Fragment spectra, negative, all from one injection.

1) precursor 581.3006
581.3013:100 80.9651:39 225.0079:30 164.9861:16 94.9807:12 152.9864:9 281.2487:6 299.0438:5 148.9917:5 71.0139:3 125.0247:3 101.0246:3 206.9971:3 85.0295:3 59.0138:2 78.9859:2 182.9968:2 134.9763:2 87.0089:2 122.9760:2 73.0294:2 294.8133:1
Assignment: Ion C27H49O11S-, likely [M-H]- of C27H50O11S; structure open. Class: Glycerolipids. Collision energy 27.5.
Peak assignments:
- 581.3013 precursor
- 299.0438 C9H15O9S-
- 281.2487 C18H33O2-
- 225.0079 C6H9O7S-
- 206.9971 C6H7O6S-
- 182.9968 C4H7O6S-
- 164.9861 C4H5O5S-
- 152.9864 C3H5O5S-
- 148.9917 C4H5O4S-
- 134.9763 C3H3O4S-
- 125.0247 C6H5O3-
- 122.9760 C2H3O4S-
- 101.0246 C4H5O3-
- 94.9807 CH3O3S-
- 87.0089 C3H3O3-
- 85.0295 C4H5O2-
- 80.9651 HO3S-
- 78.9859 CH3O2S-
- 73.0294 C3H5O2-
- 71.0139 C3H3O2-
- 59.0138 C2H3O2-

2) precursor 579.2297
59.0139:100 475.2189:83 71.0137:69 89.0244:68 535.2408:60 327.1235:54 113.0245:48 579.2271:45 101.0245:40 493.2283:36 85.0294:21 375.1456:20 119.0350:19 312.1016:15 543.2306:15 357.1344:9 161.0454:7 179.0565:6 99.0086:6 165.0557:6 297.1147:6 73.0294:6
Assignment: Ion C25H39O15-, likely [M-H]- of C25H40O15; structure open. Collision energy 27.5.
Peak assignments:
- 579.2271 precursor
- 535.2408 C24H39O13- loss of CO2
- 493.2283 C22H37O12- loss of C3H2O3
- 475.2189 C22H35O11-
- 312.1016 C18H16O5-•
- 297.1147 C18H17O4-
- 179.0565 C6H11O6-
- 165.0557 C9H9O3-
- 161.0454 C6H9O5-
- 119.0350 C4H7O4-
- 113.0245 C5H5O3-
- 101.0245 C4H5O3-
- 99.0086 C4H3O3-
- 89.0244 C3H5O3-
- 85.0294 C4H5O2-
- 73.0294 C3H5O2-
- 71.0137 C3H3O2-
- 59.0139 C2H3O2-

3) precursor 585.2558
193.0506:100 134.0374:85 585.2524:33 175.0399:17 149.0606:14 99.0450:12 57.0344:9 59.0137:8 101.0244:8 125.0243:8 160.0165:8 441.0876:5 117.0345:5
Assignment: Best ion formula, uncertain: C28H41O13-. Collision energy 27.5.
Peak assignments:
- 585.2524 precursor
- 193.0506 C10H9O4-
- 175.0399 C10H7O3-
- 149.0606 C9H9O2-
- 134.0374 C8H6O2-•
- 125.0243 C6H5O3-
- 117.0345 C8H5O-
- 101.0244 C4H5O3-
- 99.0450 C5H7O2-
- 59.0137 C2H3O2-
- 57.0344 C3H5O-

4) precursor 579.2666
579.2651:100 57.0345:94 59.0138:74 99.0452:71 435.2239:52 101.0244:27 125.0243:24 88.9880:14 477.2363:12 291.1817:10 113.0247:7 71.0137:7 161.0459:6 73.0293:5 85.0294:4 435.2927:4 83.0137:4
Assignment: Ion C26H43O14-, likely [M-H]- of C26H44O14; structure open. Collision energy 27.5.
Peak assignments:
- 579.2651 precursor
- 477.2363 C22H37O11-
- 435.2239 C20H35O10-
- 291.1817 C14H27O6-
- 161.0459 C6H9O5-
- 125.0243 C6H5O3-
- 113.0247 C5H5O3-
- 101.0244 C4H5O3-
- 99.0452 C5H7O2-
- 88.9880 C2HO4-
- 85.0294 C4H5O2-
- 83.0137 C4H3O2-
- 73.0293 C3H5O2-
- 71.0137 C3H3O2-
- 59.0138 C2H3O2-
- 57.0345 C3H5O-

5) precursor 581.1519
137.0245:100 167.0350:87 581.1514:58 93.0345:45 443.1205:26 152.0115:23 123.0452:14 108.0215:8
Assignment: The ion is C26H29O15-. Class: Tannins. Collision energy 27.5.
Peak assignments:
- 581.1514 precursor
- 443.1205 C19H23O12-
- 167.0350 C8H7O4-
- 152.0115 C7H4O4-•
- 137.0245 C7H5O3-
- 123.0452 C7H7O2-
- 93.0345 C6H5O-

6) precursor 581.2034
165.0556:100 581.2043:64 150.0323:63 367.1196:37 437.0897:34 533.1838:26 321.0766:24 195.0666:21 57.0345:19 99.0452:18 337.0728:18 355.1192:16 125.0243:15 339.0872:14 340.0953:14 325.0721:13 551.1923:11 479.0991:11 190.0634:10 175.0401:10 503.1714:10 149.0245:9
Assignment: Ion C31H33O11-, likely [M-H]- of C31H34O11; structure open. Class: 2-arylbenzofuran flavonoids. Collision energy 27.5.
Structure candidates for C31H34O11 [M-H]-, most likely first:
- buddlenol A, COc1cc(C(O)C(CO)Oc2c(OC)cc(C3Oc4c(OC)cc(C=CC=O)cc4C3CO)cc2OC)ccc1O (0.44)
- other (0.56)
Peak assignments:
- 581.2043 precursor
- 551.1923 C30H31O10- loss of CH2O
- 533.1838 C30H29O9- loss of CH4O2
- 503.1714 C29H27O8- loss of C2H6O3
- 479.0991 C25H19O10-
- 437.0897 C23H17O9-
- 367.1196 C21H19O6-
- 355.1192 C20H19O6-
- 340.0953 C19H16O6-•
- 339.0872 C19H15O6-
- 337.0728 C19H13O6-
- 325.0721 C18H13O6-
- 321.0766 C19H13O5-
- 195.0666 C10H11O4-
- 190.0634 C11H10O3-•
- 175.0401 C10H7O3-
- 165.0556 C9H9O3-
- 150.0323 C8H6O3-•
- 149.0245 C8H5O3-
- 125.0243 C6H5O3-
- 99.0452 C5H7O2-
- 57.0345 C3H5O-

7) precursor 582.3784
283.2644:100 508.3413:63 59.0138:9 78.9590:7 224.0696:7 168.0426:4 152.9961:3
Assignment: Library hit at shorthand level: LPC 18:0 | C26H54NO7P | [M+CH3COO]-. Class: lysophosphatidylcholine. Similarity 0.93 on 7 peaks. Collision energy 27.5.
Peak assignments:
- 508.3413 C25H51NO7P- loss of C3H6O2
- 283.2644 C18H35O2-
- 224.0696 C7H15NO5P-
- 168.0426 C4H11NO4P-
- 152.9961 C3H6O5P-
- 78.9590 O3P-

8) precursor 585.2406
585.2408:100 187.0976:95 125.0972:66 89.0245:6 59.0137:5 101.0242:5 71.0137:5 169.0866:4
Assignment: The ion is best explained as C24H41O16-. Collision energy 27.5.
Peak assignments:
- 585.2408 precursor
- 187.0976 C9H15O4-
- 125.0972 C8H13O-
- 101.0242 C4H5O3-
- 89.0245 C3H5O3-
- 71.0137 C3H3O2-
- 59.0137 C2H3O2-

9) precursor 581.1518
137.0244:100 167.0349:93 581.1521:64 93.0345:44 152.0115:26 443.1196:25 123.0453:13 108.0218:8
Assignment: The ion is C26H29O15-. Class: Tannins. Collision energy 27.5.
Peak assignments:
- 581.1521 precursor
- 443.1196 C19H23O12-
- 167.0349 C8H7O4-
- 152.0115 C7H4O4-•
- 137.0244 C7H5O3-
- 123.0453 C7H7O2-
- 93.0345 C6H5O-

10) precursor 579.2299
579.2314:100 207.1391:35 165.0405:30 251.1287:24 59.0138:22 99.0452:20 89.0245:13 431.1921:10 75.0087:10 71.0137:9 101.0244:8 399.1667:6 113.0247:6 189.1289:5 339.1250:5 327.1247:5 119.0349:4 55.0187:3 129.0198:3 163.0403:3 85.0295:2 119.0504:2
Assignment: The ion is C25H39O15-. Collision energy 27.5.
Peak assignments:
- 579.2314 precursor
- 431.1921 C20H31O10-
- 399.1667 C19H27O9-
- 251.1287 C14H19O4-
- 207.1391 C13H19O2-
- 189.1289 C13H17O-
- 165.0405 C5H9O6-
- 163.0403 C9H7O3-
- 129.0198 C5H5O4-
- 119.0504 C8H7O-
- 119.0349 C4H7O4-
- 113.0247 C5H5O3-
- 101.0244 C4H5O3-
- 99.0452 C5H7O2-
- 89.0245 C3H5O3-
- 85.0295 C4H5O2-
- 75.0087 C2H3O3-
- 71.0137 C3H3O2-
- 59.0138 C2H3O2-
- 55.0187 C3H3O-

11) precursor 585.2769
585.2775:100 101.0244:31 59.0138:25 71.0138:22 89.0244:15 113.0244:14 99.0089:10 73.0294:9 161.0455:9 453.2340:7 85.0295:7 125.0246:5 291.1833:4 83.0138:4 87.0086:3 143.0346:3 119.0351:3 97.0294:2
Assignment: Ion C25H45O15-, likely [M-H]- of C25H46O15; structure open. Class: Fatty Acyls. Collision energy 27.5.
Peak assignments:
- 585.2775 precursor
- 453.2340 C20H37O11-
- 161.0455 C6H9O5-
- 143.0346 C6H7O4-
- 125.0246 C6H5O3-
- 119.0351 C4H7O4-
- 113.0244 C5H5O3-
- 101.0244 C4H5O3-
- 99.0089 C4H3O3-
- 97.0294 C5H5O2-
- 89.0244 C3H5O3-
- 87.0086 C3H3O3-
- 85.0295 C4H5O2-
- 83.0138 C4H3O2-
- 73.0294 C3H5O2-
- 71.0138 C3H3O2-
- 59.0138 C2H3O2-

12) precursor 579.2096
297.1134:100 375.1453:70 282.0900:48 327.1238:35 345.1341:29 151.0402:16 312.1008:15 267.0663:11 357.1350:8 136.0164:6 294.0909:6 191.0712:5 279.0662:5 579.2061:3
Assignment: Ion C28H35O13-, likely [M-H]- of C28H36O13; structure open. Class: Lignan glycosides. Collision energy 27.5.
Peak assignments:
- 579.2061 precursor
- 375.1453 C20H23O7-
- 357.1350 C20H21O6-
- 345.1341 C19H21O6-
- 327.1238 C19H19O5-
- 312.1008 C18H16O5-•
- 297.1134 C18H17O4-
- 282.0900 C17H14O4-•
- 279.0662 C17H11O4-
- 267.0663 C16H11O4-
- 191.0712 C11H11O3-
- 151.0402 C8H7O3-

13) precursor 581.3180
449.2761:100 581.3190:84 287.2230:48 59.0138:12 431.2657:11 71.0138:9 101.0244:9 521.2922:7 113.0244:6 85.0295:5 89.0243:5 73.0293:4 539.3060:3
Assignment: The ion is C27H49O13-. Collision energy 27.5.
Peak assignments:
- 581.3190 precursor
- 449.2761 C22H41O9-
- 431.2657 C22H39O8-
- 287.2230 C16H31O4-
- 113.0244 C5H5O3-
- 101.0244 C4H5O3-
- 89.0243 C3H5O3-
- 85.0295 C4H5O2-
- 71.0138 C3H3O2-
- 59.0138 C2H3O2-

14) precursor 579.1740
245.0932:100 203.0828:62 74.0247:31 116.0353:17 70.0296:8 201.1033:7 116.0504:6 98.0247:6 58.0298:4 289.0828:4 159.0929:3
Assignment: The ion is C28H27N4O10-. Collision energy 27.5.
Structure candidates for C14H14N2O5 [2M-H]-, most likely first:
- Malonyltryptophan, O=C(O)CC(=O)NC(Cc1c[nH]c2ccccc12)C(=O)O (0.30)
- other (0.70)
Peak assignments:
- 289.0828 C14H13N2O5-
- 245.0932 C13H13N2O3-
- 203.0828 C11H11N2O2-
- 201.1033 C12H13N2O-
- 116.0504 C8H6N-
- 116.0353 C4H6NO3-
- 98.0247 C4H4NO2-
- 74.0247 C2H4NO2-
- 70.0296 C3H4NO-
- 58.0298 C2H4NO-

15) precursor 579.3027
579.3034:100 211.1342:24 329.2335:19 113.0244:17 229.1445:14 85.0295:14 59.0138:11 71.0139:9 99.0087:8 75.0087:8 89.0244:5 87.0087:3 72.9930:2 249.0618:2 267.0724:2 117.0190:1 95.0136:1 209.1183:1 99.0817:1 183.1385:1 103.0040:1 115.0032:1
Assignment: Formula only (level 4): ion C27H47O13-; adduct uncertain. Collision energy 27.5.
Peak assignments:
- 579.3034 precursor
- 329.2335 C18H33O5-
- 267.0724 C9H15O9-
- 249.0618 C9H13O8-
- 229.1445 C12H21O4-
- 211.1342 C12H19O3-
- 209.1183 C12H17O3-
- 183.1385 C11H19O2-
- 117.0190 C4H5O4-
- 115.0032 C4H3O4-
- 113.0244 C5H5O3-
- 103.0040 C3H3O4-
- 99.0817 C6H11O-
- 99.0087 C4H3O3-
- 95.0136 C5H3O2-
- 89.0244 C3H5O3-
- 87.0087 C3H3O3-
- 85.0295 C4H5O2-
- 75.0087 C2H3O3-
- 72.9930 C2HO3-
- 71.0139 C3H3O2-
- 59.0138 C2H3O2-

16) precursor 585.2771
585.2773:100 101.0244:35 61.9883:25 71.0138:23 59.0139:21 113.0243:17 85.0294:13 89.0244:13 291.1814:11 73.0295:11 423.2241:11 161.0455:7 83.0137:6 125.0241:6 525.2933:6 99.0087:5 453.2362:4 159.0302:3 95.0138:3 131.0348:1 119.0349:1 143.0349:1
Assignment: The ion is C25H45O15-. Class: Fatty Acyls. Collision energy 27.5.
Peak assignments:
- 585.2773 precursor
- 453.2362 C20H37O11-
- 423.2241 C19H35O10-
- 291.1814 C14H27O6-
- 161.0455 C6H9O5-
- 159.0302 C6H7O5-
- 131.0348 C5H7O4-
- 125.0241 C6H5O3-
- 113.0243 C5H5O3-
- 101.0244 C4H5O3-
- 99.0087 C4H3O3-
- 95.0138 C5H3O2-
- 89.0244 C3H5O3-
- 85.0294 C4H5O2-
- 83.0137 C4H3O2-
- 73.0295 C3H5O2-
- 71.0138 C3H3O2-
- 59.0139 C2H3O2-

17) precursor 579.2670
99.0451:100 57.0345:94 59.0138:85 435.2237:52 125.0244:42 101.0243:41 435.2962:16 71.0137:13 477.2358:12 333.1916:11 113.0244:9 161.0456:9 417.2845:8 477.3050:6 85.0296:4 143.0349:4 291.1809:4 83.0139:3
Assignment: Ion C26H43O14-, likely [M-H]- of C26H44O14; structure open. Collision energy 27.5.
Peak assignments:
- 477.2358 C22H37O11-
- 435.2237 C20H35O10-
- 333.1916 C16H29O7-
- 161.0456 C6H9O5-
- 125.0244 C6H5O3-
- 113.0244 C5H5O3-
- 101.0243 C4H5O3-
- 99.0451 C5H7O2-
- 85.0296 C4H5O2-
- 71.0137 C3H3O2-
- 59.0138 C2H3O2-
- 57.0345 C3H5O-

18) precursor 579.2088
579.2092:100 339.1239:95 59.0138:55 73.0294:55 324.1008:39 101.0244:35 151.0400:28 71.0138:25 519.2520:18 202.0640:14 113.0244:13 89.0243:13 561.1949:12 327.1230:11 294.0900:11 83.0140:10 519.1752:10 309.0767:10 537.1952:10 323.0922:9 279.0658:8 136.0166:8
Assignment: The ion is C28H35O13-. Collision energy 27.5.
Peak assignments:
- 579.2092 precursor
- 339.1239 C20H19O5-
- 324.1008 C19H16O5-•
- 323.0922 C19H15O5-
- 309.0767 C18H13O5-
- 294.0900 C18H14O4-•
- 279.0658 C17H11O4-
- 202.0640 C12H10O3-•
- 151.0400 C8H7O3-
- 113.0244 C5H5O3-
- 101.0244 C4H5O3-
- 89.0243 C3H5O3-
- 83.0140 C4H3O2-
- 73.0294 C3H5O2-
- 71.0138 C3H3O2-
- 59.0138 C2H3O2-

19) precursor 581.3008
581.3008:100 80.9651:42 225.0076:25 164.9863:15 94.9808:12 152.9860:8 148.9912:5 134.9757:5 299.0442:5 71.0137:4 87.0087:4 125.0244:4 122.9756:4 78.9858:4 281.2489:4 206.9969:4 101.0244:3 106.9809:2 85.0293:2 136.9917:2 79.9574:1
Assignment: Ion C27H49O11S-, likely [M-H]- of C27H50O11S; structure open. Class: Glycerolipids. Collision energy 27.5.
Peak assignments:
- 581.3008 precursor
- 299.0442 C9H15O9S-
- 281.2489 C18H33O2-
- 225.0076 C6H9O7S-
- 206.9969 C6H7O6S-
- 164.9863 C4H5O5S-
- 152.9860 C3H5O5S-
- 148.9912 C4H5O4S-
- 134.9757 C3H3O4S-
- 125.0244 C6H5O3-
- 122.9756 C2H3O4S-
- 106.9809 C2H3O3S-
- 101.0244 C4H5O3-
- 94.9808 CH3O3S-
- 87.0087 C3H3O3-
- 80.9651 HO3S-
- 78.9858 CH3O2S-
- 71.0137 C3H3O2-

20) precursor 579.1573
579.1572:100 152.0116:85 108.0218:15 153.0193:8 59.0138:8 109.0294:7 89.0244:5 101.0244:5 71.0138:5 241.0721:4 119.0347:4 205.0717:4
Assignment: Ion C23H31O17-, likely [M-H]- of C23H32O17; structure open. Class: Organooxygen compounds. Collision energy 27.5.
Peak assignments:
- 579.1572 precursor
- 241.0721 C11H13O6-
- 205.0717 C8H13O6-
- 153.0193 C7H5O4-
- 152.0116 C7H4O4-•
- 119.0347 C4H7O4-
- 109.0294 C6H5O2-
- 108.0218 C6H4O2-•
- 101.0244 C4H5O3-
- 89.0244 C3H5O3-
- 71.0138 C3H3O2-
- 59.0138 C2H3O2-

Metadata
Study organism: Astragalus membranaceus
MS platform: Q Exactive
Title: Reference metabolome of Astragalus membranaceus, several tissues, redundant spectra removed
